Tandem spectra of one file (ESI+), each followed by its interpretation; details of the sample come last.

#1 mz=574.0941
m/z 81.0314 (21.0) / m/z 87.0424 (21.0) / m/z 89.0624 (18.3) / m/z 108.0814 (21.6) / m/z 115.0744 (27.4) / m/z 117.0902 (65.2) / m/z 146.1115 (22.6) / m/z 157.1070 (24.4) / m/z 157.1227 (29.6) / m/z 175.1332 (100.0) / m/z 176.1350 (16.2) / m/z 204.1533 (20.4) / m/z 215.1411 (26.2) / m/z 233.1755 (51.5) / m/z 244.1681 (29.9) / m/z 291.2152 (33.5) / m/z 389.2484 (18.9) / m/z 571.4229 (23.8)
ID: Not annotated. Observed at 537 s.

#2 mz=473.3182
m/z 98.9855 (5.6) / m/z 249.0681 (41.4) [C13H14O3P+] / m/z 250.0706 (6.8) / m/z 305.1306 (40.1) [C17H22O3P+] / m/z 306.1347 (5.3) / m/z 361.1939 (100.0) [C21H30O3P+] / m/z 362.1977 (21.3) / m/z 417.2557 (56.3) [C25H38O3P+ (C4H8 lost)] / m/z 418.2614 (14.9) / m/z 471.3340 (6.4) / m/z 473.3179 (92.4) [precursor]
ID: Likely formula C29H45O3P ([M+H]+, ion C29H46O3P+). Class: Benzene and substituted derivatives. Confidence 0.92. Observed at 500 s.
Possible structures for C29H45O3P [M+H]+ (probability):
- CC(C)(C)c1ccc(OP(C)(=O)Oc2ccc(C(C)(C)C)cc2C(C)(C)C)c(C(C)(C)C)c1 25%
- bis(2,4-ditert-butylphenyl) methyl phosphite, COP(Oc1ccc(C(C)(C)C)cc1C(C)(C)C)Oc1ccc(C(C)(C)C)cc1C(C)(C)C 14%
- Cc1cc(C(C)(C)C)c(OP(O)Oc2ccc(C(C)(C)C)cc2C(C)(C)C)c(C(C)(C)C)c1 11%
- none of these 50%

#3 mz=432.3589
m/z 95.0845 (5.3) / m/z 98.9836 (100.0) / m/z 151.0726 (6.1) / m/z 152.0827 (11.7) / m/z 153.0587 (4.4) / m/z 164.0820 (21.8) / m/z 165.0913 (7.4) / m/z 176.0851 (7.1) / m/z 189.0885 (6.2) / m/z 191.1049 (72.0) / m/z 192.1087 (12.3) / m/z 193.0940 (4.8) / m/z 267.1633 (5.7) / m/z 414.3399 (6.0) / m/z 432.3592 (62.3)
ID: Unassigned. Observed at 506 s.

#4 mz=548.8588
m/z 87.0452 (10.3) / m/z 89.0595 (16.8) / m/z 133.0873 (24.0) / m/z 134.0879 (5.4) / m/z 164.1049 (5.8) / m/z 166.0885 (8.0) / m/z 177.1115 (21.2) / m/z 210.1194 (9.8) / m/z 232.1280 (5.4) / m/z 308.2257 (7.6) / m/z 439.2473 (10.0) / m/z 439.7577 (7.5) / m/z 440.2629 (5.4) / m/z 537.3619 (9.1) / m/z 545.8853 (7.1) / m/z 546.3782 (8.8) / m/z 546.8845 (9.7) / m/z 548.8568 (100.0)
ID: No confident match or formula. Observed at 420 s.

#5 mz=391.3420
m/z 85.1011 (18.1) [C6H13+] / m/z 89.0597 (86.4) / m/z 97.1010 (6.4) [C7H13+] / m/z 99.1144 (5.8) / m/z 107.0687 (6.7) / m/z 113.1362 (4.3) / m/z 127.1496 (10.1) / m/z 133.0855 (41.9) / m/z 151.0963 (6.3) [C6H15O4+] / m/z 177.1128 (19.1) / m/z 195.1226 (100.0) [C8H19O5+] / m/z 196.1274 (10.3) / m/z 197.2245 (6.2) / m/z 241.2551 (4.9) / m/z 285.2796 (8.5) [C18H37O2+] / m/z 391.3420 (86.0) [precursor]
ID: Likely formula C22H46O5 ([M+H]+, ion C22H47O5+). Class: Organooxygen compounds. Confidence 0.99. Observed at 439 s.
Possible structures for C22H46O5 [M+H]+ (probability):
- 2-[2-[2-(2-tetradecoxyethoxy)ethoxy]ethoxy]ethanol, CCCCCCCCCCCCCCOCCOCCOCCOCCO 48%
- none of these 52%

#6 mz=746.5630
m/z 85.1011 (7.0) [C6H13+] / m/z 87.0440 (2.0) [C4H7O2+] / m/z 89.0598 (20.8) [C4H9O2+] / m/z 90.0636 (2.6) / m/z 117.0920 (2.8) [C6H13O2+] / m/z 127.1464 (2.1) / m/z 133.0860 (27.9) [C6H13O3+] / m/z 177.1112 (11.9) / m/z 178.1133 (1.9) / m/z 183.2085 (2.8) / m/z 221.1413 (2.1) / m/z 271.2610 (2.1) / m/z 311.2750 (3.0) / m/z 315.2923 (2.2) / m/z 691.3936 (1.8) / m/z 729.5334 (10.7) / m/z 730.5423 (3.6) / m/z 746.5627 (100.0) [precursor]
ID: Likely formula C37H76O13 ([M+NH4]+, ion C37H80NO13+). Class: Organooxygen compounds. Confidence 0.94. Observed at 408 s.
Possible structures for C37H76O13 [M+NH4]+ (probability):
- CCCCCCCCCCCCCOCCOCCOCCOCCOCCOCCOCCOCCOCCOCCOCCOCCO 34%
- CC(C)CCCCCCCCCCOCCOCCOCCOCCOCCOCCOCCOCCOCCOCCOCCOCCO 6%
- none of these 60%

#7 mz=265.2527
m/z 83.0862 (14.6) [C6H11+] / m/z 88.0835 (7.5) / m/z 95.0855 (11.6) [C7H11+] / m/z 109.1024 (7.7) / m/z 111.0850 (10.2) / m/z 111.1187 (11.9) / m/z 113.0995 (10.8) / m/z 121.0994 (6.4) / m/z 122.1045 (9.1) / m/z 135.1147 (7.5) / m/z 136.0056 (8.3) / m/z 149.1329 (16.0) [C11H17+] / m/z 165.1643 (18.0) [C12H21+] / m/z 175.1474 (7.2) / m/z 181.1642 (8.0) / m/z 191.1803 (11.3) [C14H23+ (C4H10O lost)] / m/z 247.2422 (41.7) [C18H31+ (H2O lost)] / m/z 265.2518 (100.0) [precursor]
ID: The ion is C18H33O+. Confidence 1.00. Observed at 460 s.

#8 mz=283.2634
m/z 81.0703 (24.8) [C6H9+] / m/z 83.0866 (70.5) / m/z 85.1024 (28.3) / m/z 97.0655 (29.8) [C6H9O+] / m/z 97.1028 (30.4) / m/z 121.1002 (32.9) / m/z 125.0964 (33.7) [C8H13O+] / m/z 135.1164 (33.7) [C10H15+] / m/z 139.1124 (22.7) [C9H15O+] / m/z 149.1323 (51.9) [C11H17+] / m/z 153.1250 (41.5) / m/z 157.1220 (32.2) [C9H17O2+] / m/z 167.1432 (26.4) [C11H19O+] / m/z 177.1640 (20.0) / m/z 181.1595 (33.5) [C12H21O+] / m/z 195.1752 (23.8) [C13H23O+ (C5H12O lost)] / m/z 247.2426 (100.0) [C18H31+ (2 H2O lost)] / m/z 265.2508 (77.5)
ID: The ion is C18H35O2+. Confidence 1.00. Observed at 460 s.

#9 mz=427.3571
m/z 83.0856 (6.7) [C6H11+] / m/z 109.1014 (7.1) [C8H13+] / m/z 149.0939 (6.4) / m/z 163.1118 (9.0) [C11H15O+] / m/z 165.0910 (96.6) [C10H13O2+] / m/z 166.0948 (6.3) / m/z 177.0928 (8.7) / m/z 191.1064 (11.0) [C12H15O2+] / m/z 203.1091 (4.9) / m/z 205.1220 (10.2) [C13H17O2+] / m/z 301.2163 (5.9) [C20H29O2+] / m/z 345.2847 (5.0) / m/z 427.3562 (100.0) [precursor]
ID: Likely formula C29H46O2 ([M+H]+, ion C29H47O2+). Class: Prenol lipids. Confidence 0.98. Observed at 446 s.
Possible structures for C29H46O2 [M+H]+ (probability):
- CC(C)=CCCC(C)=CCCC(C)CCCC1(C)CCc2c(C)c(O)c(C)c(C)c2O1 30%
- Cc1c(C)c2c(c(C)c1O)CCC(C)(CCCC(C)CC=CC(C)C=CCC(C)C)O2 13%
- C=CC(C(C)CCC=C(C)CCCC(C)C)C1(C)CCc2c(C)c(O)c(C)c(C)c2O1 8%
- none of these 49%

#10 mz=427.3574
m/z 83.0861 (6.7) [C6H11+] / m/z 95.0870 (4.3) / m/z 97.1013 (4.8) [C7H13+] / m/z 107.0875 (4.2) / m/z 109.1006 (4.3) [C8H13+] / m/z 125.1326 (4.0) [C9H17+] / m/z 149.0977 (7.3) / m/z 163.1119 (9.5) [C11H15O+] / m/z 165.0909 (100.0) [C10H13O2+] / m/z 166.0935 (10.7) / m/z 177.0920 (10.3) [C11H13O2+] / m/z 191.1081 (7.2) / m/z 203.1075 (7.2) [C13H15O2+] / m/z 205.1243 (13.1) / m/z 219.1387 (4.5) [C14H19O2+] / m/z 345.2801 (8.6) / m/z 427.3564 (89.0) [precursor]
ID: The ion is C29H47O2+. Class: Prenol lipids. Confidence 0.94. Observed at 445 s.
Possible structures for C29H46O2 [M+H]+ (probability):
- CC(C)=CCCC(C)=CCCC(C)CCCC1(C)CCc2c(C)c(O)c(C)c(C)c2O1 35%
- none of these 65%

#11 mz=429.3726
m/z 85.1005 (2.9) [C6H13+] / m/z 123.0802 (2.9) [C8H11O+] / m/z 149.0939 (4.0) / m/z 163.1088 (3.5) / m/z 165.0912 (36.2) [C10H13O2+] / m/z 167.0683 (3.6) / m/z 175.1137 (3.4) / m/z 177.0965 (4.1) / m/z 191.1077 (5.5) [C12H15O2+] / m/z 201.1254 (2.4) / m/z 203.1066 (2.5) [C13H15O2+] / m/z 205.1204 (8.1) / m/z 219.1365 (3.4) / m/z 221.1175 (2.8) / m/z 303.2368 (3.5) / m/z 411.3773 (3.4) / m/z 427.3033 (10.8) / m/z 429.3737 (100.0) [precursor]
ID: The ion is C29H49O2+. Confidence 0.97. Observed at 546 s.

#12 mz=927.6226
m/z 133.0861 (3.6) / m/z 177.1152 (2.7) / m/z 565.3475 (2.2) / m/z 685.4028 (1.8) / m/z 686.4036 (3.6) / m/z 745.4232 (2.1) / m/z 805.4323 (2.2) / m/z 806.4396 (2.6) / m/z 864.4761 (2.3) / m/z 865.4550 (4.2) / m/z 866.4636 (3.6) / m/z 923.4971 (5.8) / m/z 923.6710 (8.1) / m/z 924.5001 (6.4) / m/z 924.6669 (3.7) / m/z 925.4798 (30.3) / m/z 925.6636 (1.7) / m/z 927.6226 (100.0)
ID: Not annotated. Observed at 406 s.

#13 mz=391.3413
m/z 83.0855 (4.8) [C6H11+] / m/z 85.1007 (7.3) [C6H13+] / m/z 89.0593 (90.5) / m/z 90.0622 (7.2) / m/z 99.1162 (5.0) [C7H15+] / m/z 107.0705 (8.1) [C4H11O3+] / m/z 113.1317 (10.4) [C8H17+] / m/z 133.0851 (69.2) / m/z 151.0935 (5.8) / m/z 177.1141 (22.2) / m/z 195.1224 (100.0) [C8H19O5+] / m/z 196.1282 (6.1) / m/z 197.1299 (5.0) / m/z 197.2259 (14.7) [C14H29+] / m/z 241.2496 (4.1) / m/z 391.3416 (92.7) [precursor]
ID: Likely formula C22H46O5 ([M+H]+, ion C22H47O5+). Class: Organooxygen compounds. Confidence 0.98. Observed at 437 s.
Possible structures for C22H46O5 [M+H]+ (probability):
- 2-[2-[2-(2-tetradecoxyethoxy)ethoxy]ethoxy]ethanol, CCCCCCCCCCCCCCOCCOCCOCCOCCO 48%
- none of these 52%

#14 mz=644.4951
m/z 85.1015 (6.0) [C6H13+] / m/z 89.0602 (27.7) [C4H9O2+] / m/z 113.1316 (1.8) [C8H17+] / m/z 117.0910 (1.8) [C6H13O2+] / m/z 133.0855 (18.8) [C6H13O3+] / m/z 169.1979 (3.6) / m/z 175.0991 (2.3) / m/z 177.1117 (12.3) [C8H17O4+] / m/z 213.2237 (1.8) / m/z 219.1173 (2.1) [C17H15+] / m/z 221.1395 (3.7) [C10H21O5+] / m/z 257.2497 (3.2) / m/z 301.2738 (3.2) [C18H37O3+] / m/z 459.2710 (2.1) / m/z 627.4692 (19.4) [C32H67O11+ (NH3 lost)] / m/z 628.4727 (9.2) / m/z 641.3554 (3.2) / m/z 644.4955 (100.0) [precursor]
ID: Likely formula C32H66O11 ([M+NH4]+, ion C32H70NO11+). Class: Organooxygen compounds. Confidence 0.95. Observed at 391 s.
Possible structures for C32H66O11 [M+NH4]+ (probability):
- CCCCCCCCCCCCOCCOCCOCCOCCOCCOCCOCCOCCOCCOCCO 51%
- none of these 49%

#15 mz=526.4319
m/z 85.0998 (5.9) / m/z 89.0598 (32.2) / m/z 113.1333 (4.5) [C8H17+] / m/z 133.0858 (29.3) / m/z 177.1126 (13.4) / m/z 221.1352 (4.8) / m/z 227.2367 (4.4) [C15H31O+] / m/z 271.2623 (6.5) [C17H35O2+] / m/z 315.2885 (6.8) / m/z 327.2000 (15.4) / m/z 509.4050 (100.0) [C27H57O8+ (NH3 lost)] / m/z 510.4063 (27.1) / m/z 511.4130 (4.7) / m/z 526.4319 (84.7) [precursor]
ID: Likely formula C27H56O8 ([M+NH4]+, ion C27H60NO8+). Class: Organooxygen compounds. Confidence 0.91. Observed at 414 s.
Possible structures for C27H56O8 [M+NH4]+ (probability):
- CCCCCCCCCCCCCOCCOCCOCCOCCOCCOCCOCCO 23%
- CC(C)CCCCCCCCCCOCCOCCOCCOCCOCCOCCOCCO 16%
- none of these 61%

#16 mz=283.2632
m/z 83.0862 (27.6) [C6H11+] / m/z 85.1012 (31.0) [C6H13+] / m/z 95.0854 (23.3) [C7H11+] / m/z 97.1011 (27.3) [C7H13+] / m/z 111.0800 (21.4) [C7H11O+] / m/z 121.1007 (21.2) [C9H13+] / m/z 125.0952 (23.4) [C8H13O+] / m/z 135.1169 (31.0) [C10H15+] / m/z 139.1121 (29.4) [C9H15O+] / m/z 149.1331 (31.4) [C11H17+] / m/z 153.1273 (24.3) [C10H17O+] / m/z 163.1485 (25.1) / m/z 167.1436 (24.7) [C11H19O+] / m/z 177.1636 (20.4) / m/z 247.2412 (74.5) [C18H31+ (2 H2O lost)] / m/z 265.2528 (100.0) [C18H33O+ (H2O lost)] / m/z 266.2556 (20.3) / m/z 283.2620 (21.5) [precursor]
ID: The ion is C18H35O2+. Confidence 1.00. Observed at 386 s.

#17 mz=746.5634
m/z 85.1015 (3.5) [C6H13+] / m/z 87.0437 (2.3) [C4H7O2+] / m/z 89.0593 (25.3) [C4H9O2+] / m/z 99.1162 (3.6) [C7H15+] / m/z 111.1191 (2.0) / m/z 113.1320 (3.4) [C8H17+] / m/z 117.0915 (1.6) [C6H13O2+] / m/z 133.0861 (19.2) [C6H13O3+] / m/z 134.0879 (1.9) / m/z 177.1122 (16.6) [C8H17O4+] / m/z 183.2090 (3.5) / m/z 221.1386 (1.9) [C10H21O5+] / m/z 551.3632 (2.3) / m/z 685.5202 (3.1) / m/z 729.5364 (10.0) [C37H77O13+ (NH3 lost)] / m/z 730.5396 (5.2) / m/z 743.4915 (1.7) / m/z 746.5618 (100.0) [precursor]
ID: Likely formula C37H76O13 ([M+NH4]+, ion C37H80NO13+). Class: Organooxygen compounds. Confidence 0.93. Observed at 410 s.
Possible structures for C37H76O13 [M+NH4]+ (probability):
- CCCCCCCCCCCCCOCCOCCOCCOCCOCCOCCOCCOCCOCCOCCOCCOCCO 34%
- CC(C)CCCCCCCCCCOCCOCCOCCOCCOCCOCCOCCOCCOCCOCCOCCOCCO 6%
- none of these 60%

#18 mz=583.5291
m/z 85.1007 (5.8) [C6H13+] / m/z 87.0436 (4.5) [C4H7O2+] / m/z 139.1103 (4.3) / m/z 149.1337 (8.9) / m/z 209.1902 (4.5) [C14H25O+] / m/z 214.1879 (4.3) / m/z 247.2396 (8.9) / m/z 265.2517 (23.1) / m/z 266.2551 (8.0) / m/z 283.2625 (100.0) [C18H35O2+] / m/z 284.2647 (13.4) / m/z 529.5004 (8.3) / m/z 547.5087 (16.1) [C36H67O3+ (2 H2O lost)] / m/z 548.5169 (4.5) / m/z 558.0051 (4.4) / m/z 581.2527 (5.0) / m/z 581.2906 (7.7) / m/z 581.5556 (4.8)
ID: Likely formula C36H70O5 ([M+H]+, ion C36H71O5+). Class: Fatty Acyls. Confidence 0.90. Observed at 572 s.
Possible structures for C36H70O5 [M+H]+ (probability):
- 12-(12-hydroxyoctadecanoyloxy)octadecanoic acid, CCCCCCC(O)CCCCCCCCCCC(=O)OC(CCCCCC)CCCCCCCCCCC(=O)O 13%
- 12-(7-hydroxyoctadecanoyloxy)octadecanoic acid, CCCCCCCCCCCC(O)CCCCCC(=O)OC(CCCCCC)CCCCCCCCCCC(=O)O 6%
- none of these 81%

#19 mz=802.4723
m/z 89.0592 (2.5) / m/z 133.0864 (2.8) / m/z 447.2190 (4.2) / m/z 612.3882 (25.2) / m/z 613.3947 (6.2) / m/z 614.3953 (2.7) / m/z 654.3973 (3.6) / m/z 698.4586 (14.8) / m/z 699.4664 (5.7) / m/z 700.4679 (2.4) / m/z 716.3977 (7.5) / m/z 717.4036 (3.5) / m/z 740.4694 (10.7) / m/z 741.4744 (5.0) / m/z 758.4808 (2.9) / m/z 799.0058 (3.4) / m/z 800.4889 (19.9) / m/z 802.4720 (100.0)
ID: Unknown. Observed at 381 s.

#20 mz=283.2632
m/z 83.0860 (35.5) [C6H11+] / m/z 85.1017 (29.5) [C6H13+] / m/z 95.0854 (22.9) [C7H11+] / m/z 97.1011 (35.6) [C7H13+] / m/z 121.1013 (26.2) [C9H13+] / m/z 125.0961 (26.4) [C8H13O+] / m/z 135.1170 (32.2) [C10H15+] / m/z 139.1122 (38.3) [C9H15O+] / m/z 149.1327 (40.0) [C11H17+] / m/z 153.1268 (27.9) [C10H17O+] / m/z 163.1478 (20.7) / m/z 167.1428 (25.9) [C11H19O+] / m/z 177.1641 (25.1) / m/z 181.1583 (25.4) [C12H21O+] / m/z 247.2419 (83.2) [C18H31+ (2 H2O lost)] / m/z 265.2524 (100.0) [C18H33O+ (H2O lost)] / m/z 266.2567 (20.6) / m/z 283.2629 (21.7) [precursor]
ID: The ion is C18H35O2+. Confidence 1.00. Observed at 387 s.

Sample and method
Organism: Homo sapiens
Instrument: maXis impact HD
Sample: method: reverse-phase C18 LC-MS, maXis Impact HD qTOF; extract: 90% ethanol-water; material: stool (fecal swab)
Study: American Gut Phase 1 - Metabolomics
